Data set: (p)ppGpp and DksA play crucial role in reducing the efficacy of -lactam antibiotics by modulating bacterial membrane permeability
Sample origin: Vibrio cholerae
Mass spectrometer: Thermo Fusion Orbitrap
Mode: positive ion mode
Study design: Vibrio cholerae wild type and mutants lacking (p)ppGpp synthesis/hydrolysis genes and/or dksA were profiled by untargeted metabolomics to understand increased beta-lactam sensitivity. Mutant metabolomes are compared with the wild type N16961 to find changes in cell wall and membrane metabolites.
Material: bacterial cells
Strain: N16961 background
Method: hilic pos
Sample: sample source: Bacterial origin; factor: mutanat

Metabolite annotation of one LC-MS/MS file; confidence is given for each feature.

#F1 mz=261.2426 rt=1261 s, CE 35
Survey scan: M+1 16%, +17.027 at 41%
# big peaks (40-100%)
59.0495 [C3H7O+] 112.8963
# mid-size peaks (10-40%)
57.0703 [C4H9+] 71.0860 [C5H11+ loss of C10H22O3] 85.1015 [C6H13+ loss of C9H20O3] 103.0759 [C5H11O2+ loss of C10H22O]
# small peaks (0-10%)
64.9531 65.0316 79.9478 153.0636 166.8625 230.8734
-> Ion C15H33O3+, likely [M+H]+ of C15H32O3; structure open. Class: Organooxygen compounds.
Possible structures for C15H32O3 [M+H]+ (probability): 1-[2-(2-methoxyethoxy)ethoxy]decane, CCCCCCCCCCOCCOCCOC 0.45 | none of these 0.55

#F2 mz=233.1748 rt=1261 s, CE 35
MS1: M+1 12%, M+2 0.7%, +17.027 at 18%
# big peaks (40-100%)
57.0338 [C3H5O+ loss of C9H20O3]
# mid-size peaks (10-40%)
59.0496 [C3H7O+ loss of C9H18O3]
# small peaks (0-10%)
91.9925 92.9606 122.1605 182.8359 209.9100
-> Composition C12H25O4+; not identified further.
Possible structures (probability): CC=COCC(C)OCC(C)OCC(C)O as [M+H]+ 0.05 | Tetrapropylene glycol, CC(O)COC(C)COC(C)COC(C)CO as [M+H-H2O]+ 0.05 | CC=COC(C)COCC(C)OCC(C)O as [M+H]+ (in silico) 0.05 | 3-[3-(3-prop-2-enoxypropoxy)propoxy]propan-1-ol, C=CCOCCCOCCCOCCCO as [M+H]+ 0.04 | none of these 0.81

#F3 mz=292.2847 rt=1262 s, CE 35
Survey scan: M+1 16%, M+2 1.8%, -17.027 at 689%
# big peaks (40-100%)
57.0703 [C4H9+] 59.0495 [C3H7O+] 71.0860 [C5H11+]
# mid-size peaks (10-40%)
85.1016 [C6H13+] 117.0915 [C6H13O2+ loss of C10H25NO]
# small peaks (0-10%)
83.0859 [C6H11+] 99.1171 114.8935 135.1023 [C6H15O3+ loss of C10H23N]
-> Ion C16H38NO3+, likely [M+NH4]+ of C16H34O3; structure open.

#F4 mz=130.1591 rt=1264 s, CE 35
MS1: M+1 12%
# big peaks (40-100%)
57.0702 [C4H9+ loss of C4H11N] 130.1595 [precursor]
# mid-size peaks (10-40%)
52.0655 56.0570
-> Composition C8H20N+; not identified further. Class: Organonitrogen compounds.

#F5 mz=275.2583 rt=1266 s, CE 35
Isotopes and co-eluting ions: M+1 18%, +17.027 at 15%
# big peaks (40-100%)
59.0496 [C3H7O+] 71.0860 [C5H11+] 85.1017 [C6H13+ loss of C10H22O3]
# mid-size peaks (10-40%)
57.0703 [C4H9+]
# small peaks (0-10%)
69.0702 [C5H9+] 83.0860 [C6H11+ loss of C10H24O3] 99.9670 117.0913 [C6H13O2+ loss of C10H22O]
-> Ion C16H35O3+, likely [M+H]+ of C16H34O3; structure open.
Possible structures for C16H34O3 [M+H]+ (probability): 1-(1-decoxypropan-2-yloxy)propan-2-ol, CCCCCCCCCCOCC(C)OCC(C)O 0.11 | CC(C)CCCC(C)CCOCC(C)OCC(C)O (in silico) 0.08 | none of these 0.81

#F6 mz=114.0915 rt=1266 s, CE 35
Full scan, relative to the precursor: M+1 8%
# big peaks (40-100%)
114.0919 [precursor]
# mid-size peaks (10-40%)
69.0703 [C5H9+ loss of CH3NO] 79.0547 [C6H7+ loss of H2O + NH3]
# small peaks (0-10%)
55.0182 [C3H3O+ loss of C3H9N] 55.0545 [C4H7+ loss of C2H5NO] 64.9308 67.0545 [C5H7+ loss of CH5NO] 67.8847 72.0812 [C4H10N+ loss of C2H2O] 82.9879 95.0494 96.0813 [C6H10N+ loss of H2O] 97.0653 [C6H9O+ loss of NH3] 98.9662
-> Composition C6H12NO+; not identified further.

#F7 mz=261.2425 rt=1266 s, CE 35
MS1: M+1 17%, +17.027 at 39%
# big peaks (40-100%)
59.0496 [C3H7O+] 112.8963
# mid-size peaks (10-40%)
57.0703 [C4H9+] 71.0860 [C5H11+ loss of C10H22O3] 85.1015 [C6H13+ loss of C9H20O3] 103.0759 [C5H11O2+ loss of C10H22O]
# small peaks (0-10%)
58.9204 85.0914 259.1065
-> Ion C15H33O3+, likely [M+H]+ of C15H32O3; structure open. Class: Organooxygen compounds.
Possible structures for C15H32O3 [M+H]+ (probability): 1-[2-(2-methoxyethoxy)ethoxy]decane, CCCCCCCCCCOCCOCCOC 0.45 | none of these 0.55

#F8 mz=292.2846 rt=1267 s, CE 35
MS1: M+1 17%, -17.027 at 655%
# big peaks (40-100%)
57.0703 [C4H9+] 59.0495 [C3H7O+] 71.0860 [C5H11+] 85.1017 [C6H13+]
# mid-size peaks (10-40%)
117.0914 [C6H13O2+ loss of C10H25NO]
# small peaks (0-10%)
69.0702 114.8934 135.1019 [C6H15O3+ loss of C10H23N]
-> Ion C16H38NO3+, likely [M+NH4]+ of C16H34O3; structure open.

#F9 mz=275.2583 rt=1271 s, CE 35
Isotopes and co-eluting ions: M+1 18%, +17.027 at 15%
# big peaks (40-100%)
59.0495 [C3H7O+] 71.0860 [C5H11+] 85.1016 [C6H13+ loss of C10H22O3]
# mid-size peaks (10-40%)
57.0703 [C4H9+]
# small peaks (0-10%)
69.0701 83.0857 117.0914 [C6H13O2+ loss of C10H22O] 135.1019
-> Ion C16H35O3+, likely [M+H]+ of C16H34O3; structure open.
Possible structures for C16H34O3 [M+H]+ (probability): 1-(1-decoxypropan-2-yloxy)propan-2-ol, CCCCCCCCCCOCC(C)OCC(C)O 0.11 | CC(C)CCCC(C)CCOCC(C)OCC(C)O (in silico) 0.08 | none of these 0.81

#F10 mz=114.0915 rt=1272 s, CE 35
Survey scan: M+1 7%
# big peaks (40-100%)
114.0919 [precursor]
# mid-size peaks (10-40%)
69.0703 [C5H9+ loss of CH3NO] 79.0547 [C6H7+ loss of H2O + NH3]
# small peaks (0-10%)
55.0181 [C3H3O+ loss of C3H9N] 55.0545 [C4H7+ loss of C2H5NO] 74.8915 96.0812 [C6H10N+ loss of H2O] 97.0652 [C6H9O+ loss of NH3]
-> Composition C6H12NO+; not identified further.

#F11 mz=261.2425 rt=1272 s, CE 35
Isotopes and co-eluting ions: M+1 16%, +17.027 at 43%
# big peaks (40-100%)
59.0495 [C3H7O+] 112.8963
# mid-size peaks (10-40%)
57.0702 [C4H9+] 71.0860 [C5H11+ loss of C10H22O3] 85.1018 [C6H13+ loss of C9H20O3] 103.0759 [C5H11O2+ loss of C10H22O]
# small peaks (0-10%)
64.0162 189.8022 228.0867
-> Ion C15H33O3+, likely [M+H]+ of C15H32O3; structure open. Class: Organooxygen compounds.
Possible structures for C15H32O3 [M+H]+ (probability): 1-[2-(2-methoxyethoxy)ethoxy]decane, CCCCCCCCCCOCCOCCOC 0.45 | none of these 0.55

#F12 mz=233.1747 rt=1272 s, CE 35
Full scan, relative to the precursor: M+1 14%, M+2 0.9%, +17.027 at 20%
# big peaks (40-100%)
57.0339 [C3H5O+ loss of C9H20O3]
# mid-size peaks (10-40%)
59.0494 [C3H7O+ loss of C9H18O3]
# small peaks (0-10%)
55.0404 74.8884 81.0701 [C6H9+ loss of C6H16O4] 97.9114 115.0758 [C6H11O2+ loss of C6H14O2] 186.1780 229.2555
-> Composition C12H25O4+; not identified further.
Possible structures (probability): C=CCOCC(C)OCC(C)OCC(C)O as [M+H]+ 0.05 | Tetrapropylene glycol, CC(O)COC(C)COC(C)COC(C)CO as [M+H-H2O]+ 0.05 | none of these 0.90

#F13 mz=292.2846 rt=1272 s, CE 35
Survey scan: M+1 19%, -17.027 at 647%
# big peaks (40-100%)
57.0703 [C4H9+] 59.0496 [C3H7O+] 71.0860 [C5H11+]
# mid-size peaks (10-40%)
85.1017 [C6H13+] 117.0917 [C6H13O2+ loss of C10H25NO]
# small peaks (0-10%)
135.1020 [C6H15O3+ loss of C10H23N]
-> Ion C16H38NO3+, likely [M+NH4]+ of C16H34O3; structure open.

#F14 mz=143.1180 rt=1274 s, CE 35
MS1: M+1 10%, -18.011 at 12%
# big peaks (40-100%)
143.1188 [precursor]
# mid-size peaks (10-40%)
65.0369 84.0811 [C5H10N+ loss of C2H5NO] 96.0811 [C6H10N+ loss of CH5NO] 125.1078 [C7H13N2+ loss of H2O] 133.9553
-> Composition C7H15N2O+; not identified further.
Possible structures for C7H14N2O [M+H]+ (probability): OC1CNC2CNCC2C1 (in silico) 0.10 | OCC12CNCC1CNC2 0.08 | none of these 0.82

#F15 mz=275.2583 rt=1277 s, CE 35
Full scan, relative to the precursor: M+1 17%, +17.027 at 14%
# big peaks (40-100%)
59.0495 [C3H7O+] 71.0859 [C5H11+] 85.1016 [C6H13+ loss of C10H22O3]
# mid-size peaks (10-40%)
57.0702 [C4H9+]
# small peaks (0-10%)
69.0701 83.0859 117.0914 [C6H13O2+ loss of C10H22O] 135.1018
-> Ion C16H35O3+, likely [M+H]+ of C16H34O3; structure open.
Possible structures for C16H34O3 [M+H]+ (probability): 1-(1-decoxypropan-2-yloxy)propan-2-ol, CCCCCCCCCCOCC(C)OCC(C)O 0.11 | CC(C)CCCC(C)CCOCC(C)OCC(C)O (in silico) 0.08 | none of these 0.81

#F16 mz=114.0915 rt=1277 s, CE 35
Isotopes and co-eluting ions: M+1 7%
# big peaks (40-100%)
114.0919 [precursor]
# mid-size peaks (10-40%)
69.0703 [C5H9+ loss of CH3NO] 79.0547 [C6H7+ loss of H2O + NH3]
# small peaks (0-10%)
55.0545 [C4H7+ loss of C2H5NO] 67.0545 [C5H7+ loss of CH5NO] 68.0497 [C4H6N+ loss of C2H6O] 71.0226 71.0495 [C4H7O+ loss of C2H5N] 95.0495 96.0813 [C6H10N+ loss of H2O] 97.0649 [C6H9O+ loss of NH3]
-> Composition C6H12NO+; not identified further.

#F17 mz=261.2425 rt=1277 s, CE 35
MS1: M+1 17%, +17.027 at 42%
# big peaks (40-100%)
59.0495 [C3H7O+] 112.8963
# mid-size peaks (10-40%)
57.0703 [C4H9+] 71.0859 [C5H11+ loss of C10H22O3] 85.1015 [C6H13+ loss of C9H20O3] 103.0758 [C5H11O2+ loss of C10H22O]
# small peaks (0-10%)
68.0314 111.1385 114.8464 170.8546 215.8781 249.0585
-> Ion C15H33O3+, likely [M+H]+ of C15H32O3; structure open. Class: Organooxygen compounds.
Possible structures for C15H32O3 [M+H]+ (probability): 1-[2-(2-methoxyethoxy)ethoxy]decane, CCCCCCCCCCOCCOCCOC 0.45 | none of these 0.55

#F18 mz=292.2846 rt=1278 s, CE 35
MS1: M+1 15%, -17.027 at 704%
# big peaks (40-100%)
57.0703 [C4H9+] 59.0495 [C3H7O+] 71.0860 [C5H11+]
# mid-size peaks (10-40%)
85.1017 [C6H13+] 117.0917 [C6H13O2+ loss of C10H25NO]
# small peaks (0-10%)
83.0857 99.1170 114.8933 135.1019 [C6H15O3+ loss of C10H23N]
-> Ion C16H38NO3+, likely [M+NH4]+ of C16H34O3; structure open.

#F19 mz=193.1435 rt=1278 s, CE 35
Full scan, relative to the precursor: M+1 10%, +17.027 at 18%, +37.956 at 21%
# big peaks (40-100%)
59.0495 [C3H7O+ loss of C6H14O3]
# small peaks (0-10%)
68.0202 79.9404 98.9095 157.0690
-> Composition C9H21O4+; not identified further.

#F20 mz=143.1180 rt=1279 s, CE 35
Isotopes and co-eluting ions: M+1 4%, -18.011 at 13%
# big peaks (40-100%)
143.1187 [precursor]
# mid-size peaks (10-40%)
59.0607 [C2H7N2+ loss of C5H8O] 63.0675 71.0606 [C3H7N2+ loss of C4H8O] 84.0812 [C5H10N+ loss of C2H5NO] 102.0918 [C5H12NO+ loss of C2H3N] 125.1077 [C7H13N2+ loss of H2O] 141.0570
-> Composition C7H15N2O+; not identified further.
